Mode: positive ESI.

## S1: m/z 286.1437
[286.1434, 100] [precursor] [201.0547, 35] [C12H9O3+ (loss of C5H11N)] [135.0427, 7] [C8H7O2+ (loss of C9H13NO)] [115.0531, 6] [C9H7+ (loss of C8H13NO3)] [202.0569, 5] [171.0450, 5] [143.0484, 5] [C10H7O+ (loss of C7H13NO2)] [84.0805, 2] [C5H10N+] [151.0988, 2]
Call: C17H19NO3, [M+H]+: Piperine or an isomer (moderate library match). O=C(C=CC=Cc1ccc2c(c1)OCO2)N1CCCCC1. tR 227 s.

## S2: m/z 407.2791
[353.2470, 100] [C24H33O2+ (loss of 3 H2O)] [371.2581, 36] [C24H35O3+ (loss of 2 H2O)] [243.1380, 29] [369.2434, 25] [354.2513, 23] [389.2698, 23] [C24H37O4+ (loss of H2O)] [307.2427, 18] [C23H31+ (loss of CH8O5)] [335.2365, 18] [C24H31O+ (loss of H8O4)] [351.2313, 11] [370.2464, 10] [387.2533, 8] [372.2625, 7] [245.1507, 7] [213.1643, 6] [C16H21+ (loss of C8H18O5)] [271.1730, 6] [197.1319, 6] [C15H17+] [323.2362, 5] [390.2707, 4]
Call: C24H38O5, [M+H]+: 3-alpha-7-beta-12-keto or an isomer (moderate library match). CC(CCC(=O)O)C1CCC2C3C(O)CC4CC(O)CCC4(C)C3CC(=O)C12C The isomer 7-Ketodeoxycholic acid (CC(CCC(=O)O)C1CCC2C3C(=O)CC4CC(O)CCC4(C)C3CC(O)C12C) fits about as well. tR 197 s.

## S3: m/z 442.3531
[442.3548, 100] [precursor] [85.0278, 18] [C4H5O2+] [144.1029, 18] [209.1138, 12] [84.0825, 10] [325.1682, 10] [132.9838, 9] [383.2878, 9] [151.1119, 8] [C10H15O+] [195.0995, 8] [315.2285, 8] [383.2569, 8] [211.1462, 7] [C16H19+] [129.0721, 7] [187.1515, 7] [145.0526, 7] [C9H7NO+•] [211.0961, 6] [C11H15O4+] [109.0965, 6]
Call: acylcarnitine; CAR 18:1;O; C25H47NO5; [M+H]+. The places of the oxygens and of any double bond are not determined. tR 280 s.

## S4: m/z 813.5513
[407.2795, 100] [C24H39O5+] [353.2479, 95] [C24H33O2+] [389.2707, 50] [371.2560, 33] [C24H35O3+] [408.2826, 27] [243.1367, 25] [C16H19O2+] [307.2390, 19] [335.2341, 14] [C24H31O+] [390.2712, 14] [354.2516, 13] [372.2642, 11] [C24H36O3+•] [245.1521, 10] [C16H21O2+] [213.1659, 10] [308.2451, 9] [199.1479, 8] [C15H19+] [197.1313, 8] [C15H17+] [325.2520, 8] [C23H33O+] [145.1018, 7]
Call: The ion is C48H77O10+. Class: Steroids and steroid derivatives. tR 197 s.

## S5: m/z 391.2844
[355.2622, 100] [C24H35O2+ (loss of 2 H2O)] [309.2571, 76] [C23H33+ (loss of CH6O4)] [373.2736, 65] [C24H37O3+ (loss of H2O)] [337.2513, 25] [C24H33O+ (loss of 3 H2O)] [356.2648, 21] [374.2766, 20] [310.2621, 13] [391.2826, 9] [precursor] [145.1000, 6] [C11H13+] [338.2553, 5] [215.1795, 5] [C16H23+ (loss of C8H16O4)] [119.0853, 5] [199.1479, 5] [C15H19+ (loss of C9H20O4)] [327.2723, 5]
Call: [M+H]+, C24H38O4, CC(CCC(=O)O)C1CCC2C3CCC4CC(O)CCC4(C)C3CC(=O)C12C, 12-Ketolithocholic acid [level 2]. tR 233 s.

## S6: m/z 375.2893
[357.2790, 100] [C24H37O2+ (loss of H2O)] [358.2806, 23] [135.1162, 18] [C10H15+] [161.1328, 15] [C12H17+] [159.1175, 14] [147.1182, 13] [163.1509, 13] [229.1923, 11] [93.0691, 10] [C7H9+] [95.0849, 10] [C7H11+] [355.2669, 8] [187.1458, 8] [109.0672, 7] [163.1099, 7] [321.2617, 7] [107.0806, 7] [119.0873, 7] [149.1335, 6]
Call: The ion is C24H39O3+. Class: Steroids and steroid derivatives. tR 216 s.

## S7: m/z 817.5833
[355.2634, 100] [C24H35O2+] [373.2741, 60] [C24H37O3+] [356.2669, 25] [374.2773, 16] [213.1638, 7] [C16H21+] [245.1534, 6] [C16H21O2+] [337.2525, 5] [C24H33O+] [239.1791, 4] [C18H23+] [159.1161, 4] [C12H15+]
Call: The ion is C48H81O10+. Class: Steroids and steroid derivatives. tR 209 s.
Ranked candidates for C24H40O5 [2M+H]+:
  cholic acid, CC(CCC(=O)O)C1CCC2C3C(O)CC4CC(O)CCC4(C)C3CC(O)C12C 30%
  not listed 70%

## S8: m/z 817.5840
[355.2616, 100] [C24H35O2+] [373.2741, 58] [C24H37O3+] [356.2682, 26] [C24H36O2+•] [374.2797, 17] [799.5820, 9] [213.1689, 8] [337.2565, 7] [C17H37O6+] [185.1329, 6] [C14H17+] [105.0684, 6] [119.0875, 6] [227.1762, 6] [199.1743, 5] [391.2834, 5] [C24H39O4+] [775.8121, 5] [392.2865, 5] [817.5912, 5] [189.1719, 4] [248.9266, 4]
Call: The ion is C48H81O10+. Class: Steroids and steroid derivatives. tR 211 s.
Ranked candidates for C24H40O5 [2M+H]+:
  cholic acid, CC(CCC(=O)O)C1CCC2C3C(O)CC4CC(O)CCC4(C)C3CC(O)C12C 30%
  not listed 70%

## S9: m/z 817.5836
[355.2631, 100] [C24H35O2+] [373.2735, 62] [C24H37O3+] [356.2661, 25] [374.2770, 14] [213.1638, 5] [C16H21+] [245.1537, 4] [C16H21O2+] [337.2534, 4] [C24H33O+]
Call: The ion is C48H81O10+. Class: Steroids and steroid derivatives. tR 210 s.
Ranked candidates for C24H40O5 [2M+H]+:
  cholic acid, CC(CCC(=O)O)C1CCC2C3C(O)CC4CC(O)CCC4(C)C3CC(O)C12C 30%
  not listed 70%

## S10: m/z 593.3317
[303.1690, 100] [C17H23N2O3+] [180.1012, 49] [C10H14NO2+] [304.1742, 15] [468.2488, 11] [C26H34N3O5+ (loss of C7H11NO)] [344.1715, 7] [343.1646, 6] [C19H23N2O4+] [124.0740, 5] [181.1033, 5]
Call: C33H45N4O6+; most likely C33H44N4O6 as [M+H]+. No structure assigned. tR 212 s.
Ranked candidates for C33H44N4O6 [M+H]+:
  Urobilinogen, CCC1=C(C)C(Cc2[nH]c(Cc3[nH]c(CC4NC(=O)C(C)=C4CC)c(C)c3CCC(=O)O)c(CCC(=O)O)c2C)NC1=O 47%
  CCC1=C(C)C(Cc2[nH]c(Cc3[nH]c(CC4NC(=O)C(CC)=C4C)c(C)c3CCC(=O)O)c(CCC(=O)O)c2C)NC1=O 14%
  not listed 39%

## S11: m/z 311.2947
[265.2528, 100] [C18H33O+ (loss of C2H6O)] [247.2421, 85] [C18H31+ (loss of C2H8O2)] [311.2950, 50] [precursor] [95.0854, 40] [C7H11+] [135.1165, 35] [C10H15+ (loss of C10H24O2)] [83.0858, 31] [C6H11+] [163.1497, 24] [85.1022, 21] [81.0692, 20] [C6H9+] [109.1047, 17] [149.1326, 17] [C11H17+ (loss of C9H22O2)] [266.2521, 17] [125.0962, 16] [C8H13O+ (loss of C12H26O)] [107.0841, 15] [123.1160, 15] [C9H15+ (loss of C11H24O2)] [167.1437, 15] [153.1252, 15] [97.0649, 13] [C6H9O+]
Call: C20H39O2+; most likely C20H38O2 as [M+H]+. No structure assigned. Class: Fatty Acyls. tR 411 s.

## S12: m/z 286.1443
[286.1437, 100] [precursor] [201.0546, 33] [C12H9O3+ (*C(=O)C=CC=Cc1ccc2c(c1)OCO2)] [135.0434, 6] [C8H7O2+ (loss of C9H13NO)] [115.0535, 4] [C9H7+ (loss of C8H13NO3)] [202.0588, 3] [171.0447, 3] [143.0481, 3] [C10H7O+ (loss of C7H13NO2)]
Call: Piperine, C17H19NO3, [M+H]+, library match (level 2). SMILES O=C(C=CC=Cc1ccc2c(c1)OCO2)N1CCCCC1. tR 227 s.

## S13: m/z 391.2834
[355.2627, 100] [C24H35O2+ (loss of 2 H2O)] [356.2669, 23] [371.2567, 17] [213.1647, 11] [373.2761, 10] [119.0854, 10] [C9H11+] [337.2530, 8] [C24H33O+ (loss of 3 H2O)] [353.2479, 7] [145.1045, 7] [199.1478, 7] [C15H19+ (loss of C9H20O4)] [105.0687, 6] [C8H9+] [187.1479, 6] [C14H19+] [121.1002, 6] [C9H13+] [211.1494, 5] [159.1164, 5] [C12H15+] [107.0867, 5] [157.1014, 5] [C12H13+] [214.1671, 5]
Call: The ion is C24H39O4+. Class: Steroids and steroid derivatives. tR 208 s.

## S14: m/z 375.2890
[357.2782, 100] [C24H37O2+ (loss of H2O)] [358.2786, 35] [161.1318, 31] [C12H17+] [107.0852, 14] [C8H11+] [93.0691, 13] [C7H9+] [121.1052, 13] [147.1231, 12] [81.0690, 12] [C6H9+] [195.1378, 10] [C12H19O2+ (loss of C12H20O)] [215.1830, 10] [133.0940, 10] [135.1146, 9] [105.0754, 9] [247.1675, 8] [C16H23O2+ (loss of C8H16O)] [297.2246, 8] [137.0973, 8] [189.1701, 8] [149.1264, 8]
Call: The ion is C24H39O3+. Class: Steroids and steroid derivatives. tR 218 s.

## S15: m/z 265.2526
[265.2511, 100] [precursor] [247.2421, 78] [C18H31+ (loss of H2O)] [81.0701, 32] [C6H9+ (loss of C12H24O)] [93.0698, 28] [C7H9+ (loss of C11H24O)] [97.0994, 27] [135.1180, 26] [95.0829, 21] [121.1035, 20] [149.1310, 17] [C11H17+ (loss of C7H16O)] [97.0666, 16] [163.1484, 15] [C12H19+ (loss of C6H14O)] [79.0541, 15] [C6H7+ (loss of C12H26O)] [191.1819, 10] [248.2422, 10] [99.0838, 9] [83.0846, 8] [C6H11+ (loss of C12H22O)] [177.1514, 8] [259.1173, 7]
Call: The ion is C18H33O+. tR 327 s.

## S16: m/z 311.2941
[265.2527, 100] [C18H33O+ (loss of C2H6O)] [311.2936, 92] [precursor] [247.2422, 87] [C18H31+ (loss of C2H8O2)] [248.2442, 22] [266.2557, 22] [135.1165, 12] [C10H15+ (loss of C10H24O2)] [97.1005, 12] [C7H13+] [83.0845, 12] [C6H11+] [163.1488, 11] [149.1324, 11] [C11H17+ (loss of C9H22O2)] [95.0856, 11] [C7H11+] [81.0707, 10] [109.1002, 9] [C8H13+] [177.1642, 9] [111.1180, 9] [121.0996, 8] [181.1571, 7] [C12H21O+ (loss of C8H18O)] [151.1481, 6] [C11H19+ (loss of C9H20O2)]
Call: C20H39O2+; most likely C20H38O2 as [M+H]+. No structure assigned. Class: Fatty Acyls. tR 412 s.

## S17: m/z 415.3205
[397.3112, 100] [C27H41O2+ (loss of H2O)] [119.0853, 28] [C9H11+] [123.1139, 16] [159.1146, 15] [187.1437, 15] [398.3049, 15] [157.0917, 14] [399.3219, 14] [395.2831, 12] [240.1824, 11] [171.1209, 11] [121.1021, 10] [255.2018, 9] [131.0851, 8] [C10H11+] [211.1498, 8] [327.2276, 8] [239.1839, 8] [197.1383, 7]
Call: The ion is C27H43O3+. tR 258 s.

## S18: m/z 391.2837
[355.2617, 100] [C24H35O2+ (loss of 2 H2O)] [309.2581, 89] [C23H33+ (loss of CH6O4)] [373.2721, 54] [C24H37O3+ (loss of H2O)] [145.1008, 35] [C11H13+] [356.2625, 28] [337.2484, 26] [107.0839, 24] [310.2614, 22] [374.2796, 20] [147.1157, 18] [C11H15+] [159.1171, 15] [C12H15+] [119.0849, 14] [C9H11+] [201.1644, 13] [C15H21+ (loss of C9H18O4)] [109.1021, 12] [128.0601, 11] [215.1795, 11] [C16H23+ (loss of C8H16O4)] [121.1006, 11] [C9H13+] [93.0687, 10] [C7H9+]
Call: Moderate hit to 12-Ketolithocholic acid, CC(CCC(=O)O)C1CCC2C3CCC4CC(O)CCC4(C)C3CC(=O)C12C; C24H38O4 as [M+H]+. The formula is firmer than the structure. tR 232 s.

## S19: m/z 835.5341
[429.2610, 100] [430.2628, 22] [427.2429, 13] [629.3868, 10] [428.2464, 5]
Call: The ion is C48H76NaO10+. Class: Steroids and steroid derivatives. tR 197 s.

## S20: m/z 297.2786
[247.2415, 100] [C18H31+ (loss of CH6O2)] [265.2520, 82] [C18H33O+ (loss of CH4O)] [297.2784, 32] [precursor] [266.2530, 19] [135.1165, 16] [C10H15+ (loss of C9H22O2)] [248.2436, 16] [163.1469, 15] [C12H19+ (loss of C7H18O2)] [149.1320, 13] [C11H17+ (loss of C8H20O2)] [177.1622, 13] [83.0848, 11] [C6H11+] [97.1008, 10] [C7H13+] [191.1780, 10] [95.0869, 9] [165.1632, 9] [C12H21+ (loss of C7H16O2)] [121.1014, 8] [C9H13+ (loss of C10H24O2)] [153.1268, 8] [C10H17O+ (loss of C9H20O)] [195.1735, 7] [C13H23O+ (loss of C6H14O)] [111.1164, 7] [C8H15+ (loss of C11H22O2)]
Call: The ion is C19H37O2+. Class: Fatty Acyls. tR 393 s.

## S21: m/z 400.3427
[400.3434, 100] [precursor] [85.0286, 19] [C4H5O2+] [283.2667, 18] [341.2691, 15] [C20H37O4+ (loss of C3H9N)] [144.1006, 3] [C7H14NO2+] [284.2637, 3] [107.0855, 2] [C8H11+] [244.9451, 2] [325.1205, 2] [151.0774, 2] [253.0159, 2] [85.1016, 2] [C6H13+] [357.2357, 2] [360.2003, 2] [174.9894, 2] [164.0702, 2] [239.2357, 2] [C16H31O+ (loss of C7H15NO3)] [275.2542, 1]
Call: CAR 16:0, C23H45NO4, [M+H]+; acylcarnitine by its class-specific fragments. tR 314 s.

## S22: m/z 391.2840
[355.2616, 100] [C24H35O2+ (loss of 2 H2O)] [373.2756, 40] [391.2876, 36] [precursor] [356.2674, 25] [337.2508, 21] [C24H33O+ (loss of 3 H2O)] [133.0994, 15] [147.1173, 13] [C11H15+] [145.0988, 13] [371.2567, 11] [327.2694, 11] [309.2547, 9] [C23H33+ (loss of CH6O4)] [161.1275, 8] [255.2120, 8] [389.2646, 7] [267.2077, 7] [181.1206, 7] [C11H17O2+] [159.1153, 7] [374.2814, 7]
Call: The ion is C24H39O4+. tR 224 s.

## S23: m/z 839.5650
[431.2769, 100] [432.2794, 23] [355.2636, 19] [C24H35O2+] [356.2669, 12] [C22H37NaO2+•] [465.2526, 8] [839.5631, 7] [precursor] [632.4131, 6] [449.2881, 6] [373.2727, 6] [C24H37O3+] [374.2781, 5]
Call: The ion is C48H80NaO10+. Class: Steroids and steroid derivatives. tR 209 s.

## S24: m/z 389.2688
[371.2565, 100] [C24H35O3+ (loss of H2O)] [325.2515, 77] [C23H33O+ (loss of CH2O2 + H2O)] [353.2457, 43] [C24H33O2+ (loss of 2 H2O)] [335.2356, 28] [C24H31O+ (loss of 3 H2O)] [372.2643, 27] [C24H36O3+•] [387.2122, 24] [79.0529, 12] [326.2553, 12] [327.2599, 10] [185.1383, 9] [389.2708, 9] [precursor] [245.1504, 9] [145.1000, 8] [C11H13+] [165.0958, 7] [217.1680, 7] [157.0975, 7] [236.0824, 7] [105.0673, 6]
Call: The ion is C24H37O4+. tR 237 s.
Ranked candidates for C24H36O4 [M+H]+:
  3,12-Diketocholanic acid, CC(CCC(=O)O)C1CCC2C3CCC4CC(=O)CCC4(C)C3CC(=O)C12C 27%
  3alpha-Hydroxy-12-oxo-5beta-chol-8(14)-en-24-oic Acid, CC(CCC(=O)O)C1CCC2=C3CCC4CC(O)CCC4(C)C3CC(=O)C21C 8%
  3alpha-Hydroxy-12-oxo-5beta-chol-8-en-24-oic Acid, CC(CCC(=O)O)C1CCC2C3=C(CC(=O)C21C)C1(C)CCC(O)CC1CC3 6%
  not listed 59%

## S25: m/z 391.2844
[355.2624, 100] [C24H35O2+ (loss of 2 H2O)] [391.2834, 60] [precursor] [356.2670, 26] [145.1043, 18] [159.1176, 16] [337.2481, 16] [373.2761, 16] [319.2388, 11] [81.0686, 11] [C6H9+] [207.1408, 10] [163.1079, 10] [338.2572, 9] [121.1014, 9] [C9H13+] [135.1123, 8] [147.1171, 8] [C11H15+] [227.1749, 8] [389.2602, 7] [211.1501, 7]
Call: The ion is C24H39O4+. Class: Steroids and steroid derivatives. tR 224 s.
Ranked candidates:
  7alpha-hydroxy-3-oxo-5beta-cholan-24-oate, CC(CCC(=O)O)C1CCC2C3C(O)CC4CC(=O)CCC4(C)C3CCC12C as [M+H]+ 7%
  3beta-Hydroxy-11-oxo-5beta-cholan-24-oic Acid, CC(CCC(=O)O)C1CCC2C3CCC4CC(O)CCC4(C)C3C(=O)CC12C as [M+H]+ 5%
  CC(CCC(=O)O)C1CCC2C3C(=O)CC4C(O)CCCC4(C)C3CCC12C as [M+H]+ 4%
  Muricholic acid, CC(CCC(=O)O)C1CCC2C3C(O)C(O)C4CC(O)CCC4(C)C3CCC12C as [M+H-H2O]+ 3%
  not listed 81%

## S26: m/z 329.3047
[247.2419, 100] [C18H31+ (loss of C2H10O3)] [265.2519, 99] [C18H33O+ (loss of C2H8O2)] [121.1014, 52] [C9H13+] [312.3045, 48] [311.2969, 46] [81.0695, 43] [C6H9+] [248.2469, 38] [97.1012, 36] [C7H13+] [135.1175, 35] [149.1311, 27] [C11H17+ (loss of C9H24O3)] [93.0690, 26] [C7H9+] [83.0852, 24] [C6H11+] [163.1480, 24] [C12H19+ (loss of C8H22O3)] [97.0646, 23] [C6H9O+] [79.0534, 22] [C6H7+] [95.0854, 22] [C7H11+] [107.0857, 21] [C8H11+] [111.1168, 21] [C8H15+]
Call: C20H41O3+; most likely C20H40O3 as [M+H]+. No structure assigned. Class: Fatty Acyls. tR 412 s.
Ranked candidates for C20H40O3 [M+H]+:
  ethyl 12-hydroxyoctadecanoate, CCCCCCC(O)CCCCCCCCCCC(=O)OCC 6%
  ethyl 10-hydroxyoctadecanoate, CCCCCCCCC(O)CCCCCCCCC(=O)OCC 6%
  ethyl 9-hydroxyoctadecanoate, CCCCCCCCCC(O)CCCCCCCC(=O)OCC 4%
  ethyl 7-hydroxyoctadecanoate, CCCCCCCCCCCC(O)CCCCCC(=O)OCC 3%
  not listed 81%

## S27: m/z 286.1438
[286.1439, 100] [precursor] [201.0546, 45] [C12H9O3+ (*C(=O)C=CC=Cc1ccc2c(c1)OCO2)] [115.0541, 9] [C9H7+ (loss of C8H13NO3)] [202.0587, 7] [135.0431, 5] [C8H7O2+ (loss of C9H13NO)] [143.0497, 3] [C10H7O+ (loss of C7H13NO2)] [171.0421, 3]
Call: C17H19NO3, seen as [M+H]+. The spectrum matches Piperine, O=C(C=CC=Cc1ccc2c(c1)OCO2)N1CCCCC1 (MSI level 2). tR 228 s.

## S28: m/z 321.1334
[207.0654, 100] [C11H11O4+ (*Cc1c(O)c2c(c(C)c1OC)COC2=O)] [321.1334, 38] [precursor] [275.1277, 25] [C16H19O4+ (loss of CH2O2)] [303.1230, 25] [C17H19O5+ (loss of H2O)] [159.0438, 13] [C10H7O2+ (loss of C7H14O4)] [177.0542, 10] [C10H9O3+ (loss of C7H12O3)] [208.0680, 9] [195.0648, 7] [C10H11O4+ (*c1c(O)c2c(c(C)c1OC)COC2=O)] [285.1131, 5] [304.1265, 4] [276.1314, 4]
Call: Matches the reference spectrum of mycophenolic acid. Formula C17H20O6, ion [M+H]+, structure COc1c(C)c2c(c(O)c1CC=C(C)CCC(=O)O)C(=O)OC2. tR 199 s.

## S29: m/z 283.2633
[247.2415, 100] [C18H31+ (loss of 2 H2O)] [265.2525, 82] [C18H33O+ (loss of H2O)] [177.1634, 31] [83.0856, 28] [C6H11+] [97.1014, 27] [C7H13+ (loss of C11H22O2)] [181.1592, 26] [C12H21O+ (loss of C6H14O)] [163.1489, 26] [167.1428, 25] [C11H19O+ (loss of C7H16O)] [195.1738, 25] [C13H23O+ (loss of C5H12O)] [135.1166, 23] [C10H15+ (loss of C8H20O2)] [149.1325, 23] [C11H17+ (loss of C7H18O2)] [153.1272, 22] [C10H17O+ (loss of C8H18O)] [191.1800, 21] [95.0859, 21] [C7H11+ (loss of C11H24O2)] [85.1010, 18] [C6H13+ (loss of C12H22O2)] [266.2574, 17] [125.0950, 16] [C8H13O+ (loss of C10H22O)] [121.1010, 16] [C9H13+ (loss of C9H22O2)]
Call: The ion is C18H35O2+. tR 326 s.

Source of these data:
Sample origin: Homo sapiens
MS platform: maXis
Study design: Fecal samples from a twin cohort were analysed by untargeted LC-MS to find non-invasive biomarkers of disease severity in non-alcoholic fatty liver disease. Healthy participants are compared with people with liver cirrhosis.
Material: feces
Extract: methanol-water (1:1)
Method: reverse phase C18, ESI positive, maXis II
Clinical group: liver cirrhosis
Title: twin study
Accession: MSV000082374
